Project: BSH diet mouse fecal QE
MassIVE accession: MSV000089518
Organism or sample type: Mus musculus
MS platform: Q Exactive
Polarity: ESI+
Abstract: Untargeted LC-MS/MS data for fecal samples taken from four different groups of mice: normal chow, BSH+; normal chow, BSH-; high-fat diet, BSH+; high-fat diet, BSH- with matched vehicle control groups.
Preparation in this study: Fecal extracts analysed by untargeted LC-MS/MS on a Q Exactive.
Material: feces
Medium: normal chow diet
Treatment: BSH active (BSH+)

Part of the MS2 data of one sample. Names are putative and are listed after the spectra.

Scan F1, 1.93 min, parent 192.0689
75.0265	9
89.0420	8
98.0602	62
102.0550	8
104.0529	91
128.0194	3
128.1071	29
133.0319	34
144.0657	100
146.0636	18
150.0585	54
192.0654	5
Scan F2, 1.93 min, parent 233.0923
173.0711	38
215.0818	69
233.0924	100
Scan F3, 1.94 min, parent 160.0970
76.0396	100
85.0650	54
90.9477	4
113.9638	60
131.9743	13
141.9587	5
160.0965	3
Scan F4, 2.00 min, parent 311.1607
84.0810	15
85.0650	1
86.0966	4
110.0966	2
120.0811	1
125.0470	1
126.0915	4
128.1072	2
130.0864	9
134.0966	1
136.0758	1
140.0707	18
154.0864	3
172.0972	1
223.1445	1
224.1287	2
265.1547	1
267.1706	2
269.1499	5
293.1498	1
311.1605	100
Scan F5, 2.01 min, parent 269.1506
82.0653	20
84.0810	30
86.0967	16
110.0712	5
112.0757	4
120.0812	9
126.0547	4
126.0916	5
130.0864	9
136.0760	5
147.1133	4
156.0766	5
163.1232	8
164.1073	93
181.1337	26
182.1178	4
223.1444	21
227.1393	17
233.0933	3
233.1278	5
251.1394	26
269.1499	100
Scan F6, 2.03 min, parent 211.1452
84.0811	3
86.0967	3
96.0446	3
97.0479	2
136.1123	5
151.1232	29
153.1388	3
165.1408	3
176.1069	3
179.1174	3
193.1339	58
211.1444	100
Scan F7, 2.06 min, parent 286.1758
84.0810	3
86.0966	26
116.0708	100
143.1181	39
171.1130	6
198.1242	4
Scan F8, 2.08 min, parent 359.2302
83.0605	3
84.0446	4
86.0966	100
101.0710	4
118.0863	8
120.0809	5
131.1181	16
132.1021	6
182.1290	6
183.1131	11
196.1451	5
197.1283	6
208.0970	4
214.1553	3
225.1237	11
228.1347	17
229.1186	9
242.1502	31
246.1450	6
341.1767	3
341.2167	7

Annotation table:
F1 (192.0689): Putatively N-acetyl-dl-methionine (C7H13NO3S, [M+H]+): CSCCC(NC(C)=O)C(=O)O Ambiguous: CCCC(=O)NC(CS)C(=O)O fits too.
Peak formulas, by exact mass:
- 98.0602 C5H8NO+ loss of C2H6O2S
- 102.0550 C4H8NO2+ loss of C3H6OS
- 104.0529 C4H10NS+ loss of C3H4O3
- 133.0319 C5H9O2S+ loss of C2H5NO
- 144.0657 C6H10NO3+ loss of CH4S
- 146.0636 C6H12NOS+ loss of CH2O2
- 150.0585 C5H12NO2S+ loss of C2H2O
F2 (233.0923): C12H13N2O3+; most likely C12H12N2O3 as [M+H]+. No structure assigned.
Chance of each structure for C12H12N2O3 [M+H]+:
- 0.41 4-(4-oxo-3,4-dihydroquinazolin-2-yl)butanoic acid, O=C(O)CCCc1nc2ccccc2c(=O)[nH]1
- 0.03 3-(3-methoxyquinoxalin-2-yl)propanoic acid, COc1nc2ccccc2nc1CCC(=O)O
- 0.56 none of these
Peak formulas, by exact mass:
- 173.0711 C10H9N2O+ loss of C2H4O2
- 215.0818 C12H11N2O2+ loss of H2O
- 233.0924 C12H13N2O3+ precursor
F3 (160.0970): C7H14NO3+; most likely C7H13NO3 as [M+H]+. No structure assigned. Estimated probability 1.00.
Chance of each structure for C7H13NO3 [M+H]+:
- 0.07 Gly-C5:0, CCCCC(=O)NCC(=O)O
- 0.07 Isovalerylglycine, CC(C)CC(=O)NCC(=O)O
- 0.86 none of these
Peak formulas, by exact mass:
- 76.0396 C2H6NO2+ loss of C5H8O
- 85.0650 C5H9O+ loss of C2H5NO2
- 160.0965 C7H14NO3+ precursor
F4 (311.1607): C15H23N2O5+; most likely C15H22N2O5 as [M+H]+. No structure assigned. Estimated probability 0.98.
Chance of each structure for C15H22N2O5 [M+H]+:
- 0.07 COc1cn(CCCCC(NC(C)=O)C(=O)O)c(C)cc1=O (in silico)
- 0.03 CCc1c(O)c(=O)ccn1CCCCC(NC(C)=O)C(=O)O (in silico)
- 0.90 none of these
Peak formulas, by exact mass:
- 84.0810 C5H10N+
- 85.0650 C5H9O+
- 86.0966 C5H12N+
- 110.0966 C7H12N+
- 120.0811 C8H10N+
- 126.0915 C7H12NO+
- 128.1072 C7H14NO+
- 130.0864 C6H12NO2+
- 140.0707 C7H10NO2+
- 154.0864 C8H12NO2+
- 172.0972 C8H14NO3+
- 223.1445 C12H19N2O2+ loss of C3H4O3
- 224.1287 C12H18NO3+ loss of C3H5NO2
- 267.1706 C14H23N2O3+ loss of CO2
- 269.1499 C13H21N2O4+ loss of C2H2O
- 293.1498 C15H21N2O4+ loss of H2O
- 311.1605 C15H23N2O5+ precursor
F5 (269.1506): C13H21N2O4+; most likely C13H20N2O4 as [M+H]+. No structure assigned. Estimated probability 0.94.
Chance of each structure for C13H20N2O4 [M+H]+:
- 0.13 C#CCCC(=O)NCCCCC(NC(C)=O)C(=O)O (in silico)
- 0.13 CC(=O)NC(CCCCNCc1ccco1)C(=O)O
- 0.74 none of these
Peak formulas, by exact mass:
- 82.0653 C5H8N+
- 84.0810 C5H10N+
- 86.0967 C5H12N+
- 120.0812 C8H10N+
- 126.0547 C6H8NO2+
- 126.0916 C7H12NO+
- 130.0864 C6H12NO2+
- 136.0760 C8H10NO+
- 163.1232 C10H15N2+
- 164.1073 C10H14NO+
- 181.1337 C10H17N2O+ loss of C3H4O3
- 182.1178 C10H16NO2+ loss of C3H5NO2
- 223.1444 C12H19N2O2+ loss of CH2O2
- 227.1393 C11H19N2O3+ loss of C2H2O
- 233.1278 C13H17N2O2+ loss of 2 H2O
- 251.1394 C13H19N2O3+ loss of H2O
- 269.1499 C13H21N2O4+ precursor
F6 (211.1452): Composition C11H19N2O2+; not identified further. Estimated probability 1.00.
Peak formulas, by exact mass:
- 84.0811 C5H10N+
- 86.0967 C5H12N+
- 96.0446 C5H6NO+
- 136.1123 C9H14N+ loss of C2H5NO2
- 151.1232 C9H15N2+ loss of C2H4O2
- 153.1388 C9H17N2+ loss of C2H2O2
- 176.1069 C11H14NO+ loss of H2O + NH3
- 179.1174 C10H15N2O+ loss of CH4O
- 193.1339 C11H17N2O+ loss of H2O
- 211.1444 C11H19N2O2+ precursor
F7 (286.1758): C13H24N3O4+; most likely C13H23N3O4 as [M+H]+. No structure assigned.
Chance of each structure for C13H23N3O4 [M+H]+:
- 0.14 Gly-Leu-Pro, CC(C)CC(NC(=O)CN)C(=O)N1CCCC1C(=O)O
- 0.09 Ala-Val-Pro, CC(N)C(=O)NC(C(=O)N1CCCC1C(=O)O)C(C)C
- 0.06 Gly-Ile-Pro, CCC(C)C(NC(=O)CN)C(=O)N1CCCC1C(=O)O
- 0.06 CC(C)CC(N)C(=O)NCC(=O)N1CCCC1C(=O)O
- 0.03 Val-Ala-Pro, CC(NC(=O)C(N)C(C)C)C(=O)N1CCCC1C(=O)O
- 0.62 none of these
Peak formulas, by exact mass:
- 86.0966 C5H12N+
- 116.0708 C5H10NO2+
- 143.1181 C7H15N2O+
- 171.1130 C8H15N2O2+
F8 (359.2302): C16H31N4O5+; most likely C16H30N4O5 as [M+H]+. No structure assigned. Estimated probability 0.98.
Chance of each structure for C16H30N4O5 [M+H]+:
- 0.19 Ile-Gln-Val, CCC(C)C(N)C(=O)NC(CCC(N)=O)C(=O)NC(C(=O)O)C(C)C
- 0.11 Leu-Gln-Val, CC(C)CC(N)C(=O)NC(CCC(N)=O)C(=O)NC(C(=O)O)C(C)C
- 0.70 none of these
Peak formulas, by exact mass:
- 86.0966 C5H12N+
- 118.0863 C5H12NO2+
- 120.0809 C8H10N+
- 131.1181 C6H15N2O+
- 132.1021 C6H14NO2+
- 182.1290 C9H16N3O+
- 183.1131 C9H15N2O2+
- 196.1451 C10H18N3O+
- 197.1283 C10H17N2O2+
- 225.1237 C11H17N2O3+
- 228.1347 C10H18N3O3+
- 229.1186 C10H17N2O4+
- 242.1502 C11H20N3O3+
- 246.1450 C10H20N3O4+
